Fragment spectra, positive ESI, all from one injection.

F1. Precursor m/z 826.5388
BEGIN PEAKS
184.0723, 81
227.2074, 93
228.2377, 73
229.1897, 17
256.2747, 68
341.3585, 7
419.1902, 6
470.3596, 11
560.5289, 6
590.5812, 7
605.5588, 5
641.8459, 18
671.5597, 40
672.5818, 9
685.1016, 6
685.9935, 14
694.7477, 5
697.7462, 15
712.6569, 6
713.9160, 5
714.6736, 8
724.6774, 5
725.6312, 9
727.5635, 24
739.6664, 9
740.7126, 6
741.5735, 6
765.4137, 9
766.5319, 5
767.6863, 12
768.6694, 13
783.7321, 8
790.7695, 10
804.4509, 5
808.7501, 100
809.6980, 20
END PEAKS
[M+H]+ of PC 40:10, C48H76NO8P (rule-based lipid annotation). Observed at 46.4 min.
Peak formulas, by exact mass: 184.0723: C5H15NO4P+

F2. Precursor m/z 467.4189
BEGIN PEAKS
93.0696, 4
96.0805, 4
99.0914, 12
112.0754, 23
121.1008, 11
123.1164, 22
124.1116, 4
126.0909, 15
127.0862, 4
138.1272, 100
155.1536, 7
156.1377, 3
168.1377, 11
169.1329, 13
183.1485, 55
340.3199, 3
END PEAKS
The ion is C28H55N2O3+. Likely class: Fatty Acyls. (p = 0.95). Observed at 47.4 min.
Peak formulas, by exact mass: 96.0805: C6H10N+; 99.0914: C5H11N2+; 112.0754: C6H10NO+; 121.1008: C9H13+; 123.1164: C9H15+; 124.1116: C8H14N+; 126.0909: C7H12NO+; 138.1272: C9H16N+; 155.1536: C9H19N2+; 168.1377: C10H18NO+; 169.1329: C9H17N2O+; 183.1485: C10H19N2O+

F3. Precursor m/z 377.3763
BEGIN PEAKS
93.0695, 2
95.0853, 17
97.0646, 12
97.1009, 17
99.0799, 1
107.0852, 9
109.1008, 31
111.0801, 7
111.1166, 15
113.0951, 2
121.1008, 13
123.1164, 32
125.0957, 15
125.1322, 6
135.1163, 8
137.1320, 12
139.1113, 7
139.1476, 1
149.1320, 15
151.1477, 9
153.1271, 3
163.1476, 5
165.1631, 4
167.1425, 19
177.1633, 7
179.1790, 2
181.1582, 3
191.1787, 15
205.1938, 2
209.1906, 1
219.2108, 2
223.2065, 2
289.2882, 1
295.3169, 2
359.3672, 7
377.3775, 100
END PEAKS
Ion formula probably C26H49O+. (p = 0.81). Observed at 48.0 min.
Peak formulas, by exact mass: 93.0695: C7H9+; 95.0853: C7H11+; 97.0646: C6H9O+; 97.1009: C7H13+; 99.0799: C6H11O+; 107.0852: C8H11+; 109.1008: C8H13+; 111.0801: C7H11O+; 111.1166: C8H15+; 113.0951: C7H13O+; 121.1008: C9H13+; 123.1164: C9H15+; 125.0957: C8H13O+; 125.1322: C9H17+; 135.1163: C10H15+; 137.1320: C10H17+; 139.1113: C9H15O+; 139.1476: C10H19+; 149.1320: C11H17+; 151.1477: C11H19+; 153.1271: C10H17O+; 163.1476: C12H19+; 165.1631: C12H21+; 167.1425: C11H19O+; 177.1633: C13H21+; 179.1790: C13H23+; 181.1582: C12H21O+; 191.1787: C14H23+; 205.1938: C15H25+; 209.1906: C14H25O+; 219.2108: C16H27+; 223.2065: C15H27O+; 289.2882: C21H37+ loss of C5H12O; 359.3672: C26H47+ loss of H2O; 377.3775: C26H49O+ (precursor)

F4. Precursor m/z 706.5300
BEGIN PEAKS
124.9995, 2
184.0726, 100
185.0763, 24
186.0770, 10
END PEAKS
Likely formula C38H76NO8P ([M+H]+, ion C38H77NO8P+). Likely class: Glycerophospholipids. (p = 0.97). Observed at 48.1 min.
Peak formulas, by exact mass: 184.0726: C5H15NO4P+

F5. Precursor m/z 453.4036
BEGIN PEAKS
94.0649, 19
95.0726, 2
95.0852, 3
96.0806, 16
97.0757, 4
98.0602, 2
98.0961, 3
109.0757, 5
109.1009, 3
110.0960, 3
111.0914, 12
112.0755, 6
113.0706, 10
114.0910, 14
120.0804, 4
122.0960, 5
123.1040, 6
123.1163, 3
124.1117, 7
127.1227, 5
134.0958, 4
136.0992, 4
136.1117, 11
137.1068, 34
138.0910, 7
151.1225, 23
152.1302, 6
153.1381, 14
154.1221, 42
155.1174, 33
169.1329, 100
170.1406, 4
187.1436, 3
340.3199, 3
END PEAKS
The ion is C27H53N2O3+. Likely class: Fatty Acyls. (p = 0.93). Observed at 48.5 min.
Peak formulas, by exact mass: 94.0649: C6H8N+; 96.0806: C6H10N+; 97.0757: C5H9N2+; 109.0757: C6H9N2+; 111.0914: C6H11N2+; 112.0755: C6H10NO+; 113.0706: C5H9N2O+; 114.0910: C6H12NO+; 122.0960: C8H12N+; 124.1117: C8H14N+; 127.1227: C7H15N2+; 136.1117: C9H14N+; 137.1068: C8H13N2+; 138.0910: C8H12NO+; 151.1225: C9H15N2+; 153.1381: C9H17N2+; 154.1221: C9H16NO+; 155.1174: C8H15N2O+; 169.1329: C9H17N2O+

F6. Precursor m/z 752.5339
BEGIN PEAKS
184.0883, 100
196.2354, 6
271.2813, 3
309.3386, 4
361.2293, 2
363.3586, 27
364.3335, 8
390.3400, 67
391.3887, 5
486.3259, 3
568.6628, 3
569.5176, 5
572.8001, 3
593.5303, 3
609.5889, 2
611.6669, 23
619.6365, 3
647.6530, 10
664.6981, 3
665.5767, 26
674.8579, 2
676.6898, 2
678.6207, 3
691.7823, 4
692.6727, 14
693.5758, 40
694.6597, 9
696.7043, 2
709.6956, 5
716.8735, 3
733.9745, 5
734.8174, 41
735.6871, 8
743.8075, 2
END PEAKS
Unassigned. Observed at 48.5 min.

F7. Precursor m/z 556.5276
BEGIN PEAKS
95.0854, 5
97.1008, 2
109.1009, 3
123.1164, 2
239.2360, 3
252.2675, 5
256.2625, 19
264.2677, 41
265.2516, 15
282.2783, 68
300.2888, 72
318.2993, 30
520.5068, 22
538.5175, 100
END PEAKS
Likely formula C34H69NO4 ([M+H]+, ion C34H70NO4+). Likely class: Sphingolipids. (p = 0.97). Observed at 48.7 min.
Peak formulas, by exact mass: 95.0854: C7H11+; 252.2675: C17H34N+; 256.2625: C16H34NO+; 264.2677: C18H34N+; 265.2516: C18H33O+; 282.2783: C18H36NO+; 300.2888: C18H38NO2+; 318.2993: C18H40NO3+; 520.5068: C34H66NO2+ loss of 2 H2O; 538.5175: C34H68NO3+ loss of H2O

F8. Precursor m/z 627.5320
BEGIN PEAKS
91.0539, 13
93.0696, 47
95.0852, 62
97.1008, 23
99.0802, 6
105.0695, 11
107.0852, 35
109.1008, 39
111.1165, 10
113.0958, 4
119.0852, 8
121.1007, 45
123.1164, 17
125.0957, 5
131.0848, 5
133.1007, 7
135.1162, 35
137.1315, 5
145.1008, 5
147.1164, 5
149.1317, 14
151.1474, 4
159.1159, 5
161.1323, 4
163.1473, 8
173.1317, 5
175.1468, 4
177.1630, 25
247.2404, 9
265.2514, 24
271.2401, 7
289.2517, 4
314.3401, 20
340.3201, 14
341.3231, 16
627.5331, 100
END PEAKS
Likely formula C41H72O5 ([M+H-H2O]+, ion C41H71O4+). Likely class: Glycerolipids. (p = 0.98). Observed at 49.8 min.
Peak formulas, by exact mass: 91.0539: C7H7+; 93.0696: C7H9+; 95.0852: C7H11+; 97.1008: C7H13+; 99.0802: C6H11O+; 105.0695: C8H9+; 107.0852: C8H11+; 109.1008: C8H13+; 111.1165: C8H15+; 113.0958: C7H13O+; 119.0852: C9H11+; 121.1007: C9H13+; 123.1164: C9H15+; 125.0957: C8H13O+; 131.0848: C10H11+; 133.1007: C10H13+; 135.1162: C10H15+; 137.1315: C10H17+; 145.1008: C11H13+; 147.1164: C11H15+; 149.1317: C11H17+; 151.1474: C11H19+; 159.1159: C12H15+; 161.1323: C12H17+; 163.1473: C12H19+; 173.1317: C13H17+; 175.1468: C13H19+; 177.1630: C13H21+; 247.2404: C18H31+; 265.2514: C18H33O+; 271.2401: C20H31+; 289.2517: C20H33O+; 627.5331: C41H71O4+ (precursor)

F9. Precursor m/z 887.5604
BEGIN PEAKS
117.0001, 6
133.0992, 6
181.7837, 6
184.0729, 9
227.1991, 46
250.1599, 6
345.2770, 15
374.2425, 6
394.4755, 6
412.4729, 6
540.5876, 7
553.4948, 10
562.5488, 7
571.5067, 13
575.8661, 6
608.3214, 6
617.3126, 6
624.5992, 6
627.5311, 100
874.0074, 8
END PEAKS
Likely formula C47H83O13P ([M+H]+, ion C47H84O13P+). Likely class: Glycerophospholipids. (p = 0.92). Observed at 49.9 min.
Peak formulas, by exact mass: 227.1991: C14H27O2+; 345.2770: C23H37O2+; 553.4948: C38H65O2+; 571.5067: C38H67O3+; 627.5311: C41H71O4+

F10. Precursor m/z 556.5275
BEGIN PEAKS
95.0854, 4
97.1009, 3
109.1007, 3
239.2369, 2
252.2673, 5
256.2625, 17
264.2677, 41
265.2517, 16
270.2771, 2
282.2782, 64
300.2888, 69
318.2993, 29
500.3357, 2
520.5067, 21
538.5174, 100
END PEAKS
Likely formula C34H69NO4 ([M+H]+, ion C34H70NO4+). Likely class: Sphingolipids. (p = 0.98). Observed at 51.8 min.
Peak formulas, by exact mass: 95.0854: C7H11+; 252.2673: C17H34N+; 256.2625: C16H34NO+; 264.2677: C18H34N+; 265.2517: C18H33O+; 282.2782: C18H36NO+; 300.2888: C18H38NO2+; 318.2993: C18H40NO3+; 520.5067: C34H66NO2+ loss of 2 H2O; 538.5174: C34H68NO3+ loss of H2O

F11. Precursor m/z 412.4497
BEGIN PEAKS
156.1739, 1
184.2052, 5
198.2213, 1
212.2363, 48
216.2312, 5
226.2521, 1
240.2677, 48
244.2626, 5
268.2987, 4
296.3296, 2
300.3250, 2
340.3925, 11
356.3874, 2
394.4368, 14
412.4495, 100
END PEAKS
Likely formula C27H57NO ([M+H]+, ion C27H58NO+). Likely class: Organonitrogen compounds. (p = 0.86). Observed at 52.7 min.
Peak formulas, by exact mass: 184.2052: C12H26N+; 212.2363: C14H30N+; 216.2312: C13H30NO+; 240.2677: C16H34N+; 244.2626: C15H34NO+; 268.2987: C18H38N+; 300.3250: C19H42NO+; 340.3925: C23H50N+ loss of C4H8O; 356.3874: C23H50NO+ loss of C4H8; 394.4368: C27H56N+ loss of H2O; 412.4495: C27H58NO+ (precursor)

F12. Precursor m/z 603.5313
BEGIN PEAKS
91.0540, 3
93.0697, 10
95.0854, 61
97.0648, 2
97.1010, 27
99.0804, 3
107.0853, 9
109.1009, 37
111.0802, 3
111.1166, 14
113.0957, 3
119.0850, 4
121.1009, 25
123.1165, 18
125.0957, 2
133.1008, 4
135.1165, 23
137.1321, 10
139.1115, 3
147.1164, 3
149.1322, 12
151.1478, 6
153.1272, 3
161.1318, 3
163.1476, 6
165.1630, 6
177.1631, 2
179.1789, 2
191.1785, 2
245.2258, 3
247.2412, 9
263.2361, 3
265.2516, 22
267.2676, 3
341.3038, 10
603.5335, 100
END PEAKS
Likely formula C39H72O5 ([M+H-H2O]+, ion C39H71O4+). Likely class: Glycerolipids. (p = 0.90). Observed at 52.7 min.
Peak formulas, by exact mass: 91.0540: C7H7+; 93.0697: C7H9+; 95.0854: C7H11+; 97.1010: C7H13+; 99.0804: C6H11O+; 107.0853: C8H11+; 109.1009: C8H13+; 111.0802: C7H11O+; 111.1166: C8H15+; 113.0957: C7H13O+; 119.0850: C9H11+; 121.1009: C9H13+; 123.1165: C9H15+; 133.1008: C10H13+; 135.1165: C10H15+; 137.1321: C10H17+; 139.1115: C9H15O+; 147.1164: C11H15+; 149.1322: C11H17+; 151.1478: C11H19+; 153.1272: C10H17O+; 161.1318: C12H17+; 163.1476: C12H19+; 165.1630: C12H21+; 245.2258: C18H29+; 247.2412: C18H31+; 263.2361: C18H31O+; 265.2516: C18H33O+; 267.2676: C18H35O+; 341.3038: C21H41O3+; 603.5335: C39H71O4+ (precursor)

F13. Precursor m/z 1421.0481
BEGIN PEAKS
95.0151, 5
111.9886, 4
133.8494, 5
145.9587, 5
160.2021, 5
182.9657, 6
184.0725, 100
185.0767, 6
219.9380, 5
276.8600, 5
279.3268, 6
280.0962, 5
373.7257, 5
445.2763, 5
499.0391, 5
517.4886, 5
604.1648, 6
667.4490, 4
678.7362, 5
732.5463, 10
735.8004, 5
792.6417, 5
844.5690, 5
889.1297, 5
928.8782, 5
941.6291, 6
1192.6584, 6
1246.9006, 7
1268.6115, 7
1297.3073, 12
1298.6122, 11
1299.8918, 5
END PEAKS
Unassigned. Observed at 53.2 min.

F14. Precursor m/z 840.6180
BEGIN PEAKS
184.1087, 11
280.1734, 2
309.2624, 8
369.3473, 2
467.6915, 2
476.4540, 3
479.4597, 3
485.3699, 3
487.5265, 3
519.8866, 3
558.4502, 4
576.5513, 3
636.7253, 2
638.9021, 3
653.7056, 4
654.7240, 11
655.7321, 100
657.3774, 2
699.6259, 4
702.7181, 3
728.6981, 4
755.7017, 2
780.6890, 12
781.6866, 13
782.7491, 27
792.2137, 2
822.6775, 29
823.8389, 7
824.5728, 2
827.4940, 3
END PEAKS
Not annotated. Observed at 53.4 min.

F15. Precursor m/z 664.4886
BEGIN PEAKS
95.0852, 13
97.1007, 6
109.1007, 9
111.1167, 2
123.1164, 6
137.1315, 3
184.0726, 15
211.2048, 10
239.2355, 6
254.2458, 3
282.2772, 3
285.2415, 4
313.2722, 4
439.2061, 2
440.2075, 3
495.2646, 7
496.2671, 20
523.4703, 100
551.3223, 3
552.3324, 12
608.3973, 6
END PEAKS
The ion is C35H71NO8P+. Likely class: Glycerophospholipids. (p = 1.00). Observed at 53.4 min.
Peak formulas, by exact mass: 95.0852: C7H11+; 97.1007: C7H13+; 109.1007: C8H13+; 123.1164: C9H15+; 184.0726: C5H15NO4P+; 211.2048: C14H27O+; 239.2355: C16H31O+; 285.2415: C17H33O3+; 523.4703: C33H63O4+

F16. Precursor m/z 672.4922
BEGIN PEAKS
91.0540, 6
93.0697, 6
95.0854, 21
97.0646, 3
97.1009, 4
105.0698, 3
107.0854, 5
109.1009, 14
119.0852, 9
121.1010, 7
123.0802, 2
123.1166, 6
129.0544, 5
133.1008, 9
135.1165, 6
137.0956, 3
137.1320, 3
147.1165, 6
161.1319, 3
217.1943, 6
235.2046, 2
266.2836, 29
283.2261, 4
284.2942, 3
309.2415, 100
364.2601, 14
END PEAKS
The ion is C37H71NO7P+. Likely class: Glycerophospholipids. (p = 0.99). Observed at 54.6 min.
Peak formulas, by exact mass: 91.0540: C7H7+; 93.0697: C7H9+; 95.0854: C7H11+; 97.1009: C7H13+; 107.0854: C8H11+; 109.1009: C8H13+; 119.0852: C9H11+; 121.1010: C9H13+; 123.1166: C9H15+; 129.0544: C6H9O3+; 133.1008: C10H13+; 135.1165: C10H15+; 147.1165: C11H15+; 217.1943: C16H25+; 266.2836: C18H36N+; 283.2261: C17H31O3+; 309.2415: C19H33O3+

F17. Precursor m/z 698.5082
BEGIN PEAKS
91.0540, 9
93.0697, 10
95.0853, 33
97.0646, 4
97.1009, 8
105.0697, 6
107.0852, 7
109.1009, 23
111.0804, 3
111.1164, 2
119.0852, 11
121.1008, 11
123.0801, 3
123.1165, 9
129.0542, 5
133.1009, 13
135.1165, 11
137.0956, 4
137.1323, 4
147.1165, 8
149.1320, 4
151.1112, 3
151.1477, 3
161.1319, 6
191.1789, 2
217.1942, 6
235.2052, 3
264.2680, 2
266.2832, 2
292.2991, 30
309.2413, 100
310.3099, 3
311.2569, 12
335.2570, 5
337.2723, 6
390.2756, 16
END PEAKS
The ion is C39H73NO7P+. Likely class: Glycerophospholipids. (p = 1.00). Observed at 55.0 min.
Peak formulas, by exact mass: 91.0540: C7H7+; 93.0697: C7H9+; 95.0853: C7H11+; 97.1009: C7H13+; 105.0697: C8H9+; 107.0852: C8H11+; 109.1009: C8H13+; 119.0852: C9H11+; 121.1008: C9H13+; 123.1165: C9H15+; 129.0542: C6H9O3+; 133.1009: C10H13+; 135.1165: C10H15+; 137.0956: C9H13O+; 147.1165: C11H15+; 161.1319: C12H17+; 217.1942: C16H25+; 292.2991: C20H38N+; 309.2413: C19H33O3+; 311.2569: C19H35O3+; 335.2570: C21H35O3+; 337.2723: C21H37O3+; 390.2756: C20H41NO4P+

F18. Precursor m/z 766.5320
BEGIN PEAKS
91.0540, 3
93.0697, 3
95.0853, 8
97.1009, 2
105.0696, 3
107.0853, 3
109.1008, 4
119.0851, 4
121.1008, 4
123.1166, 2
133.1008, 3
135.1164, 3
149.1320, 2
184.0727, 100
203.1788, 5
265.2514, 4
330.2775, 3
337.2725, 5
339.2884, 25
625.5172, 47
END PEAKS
The ion is C43H77NO8P+. Likely class: Glycerophospholipids. (p = 1.00). Observed at 55.1 min.
Peak formulas, by exact mass: 95.0853: C7H11+; 121.1008: C9H13+; 184.0727: C5H15NO4P+; 203.1788: C15H23+; 265.2514: C18H33O+; 337.2725: C21H37O3+; 339.2884: C21H39O3+; 625.5172: C41H69O4+

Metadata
Organism or sample type: Homo sapiens
Acquired on: LTQ Orbitrap Velos
Study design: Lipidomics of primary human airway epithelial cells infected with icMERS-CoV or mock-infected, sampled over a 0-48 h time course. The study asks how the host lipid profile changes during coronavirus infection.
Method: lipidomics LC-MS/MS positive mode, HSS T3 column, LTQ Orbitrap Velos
Treatment: mock infection
Time: 36 h
Material: primary human airway epithelial cells
Title: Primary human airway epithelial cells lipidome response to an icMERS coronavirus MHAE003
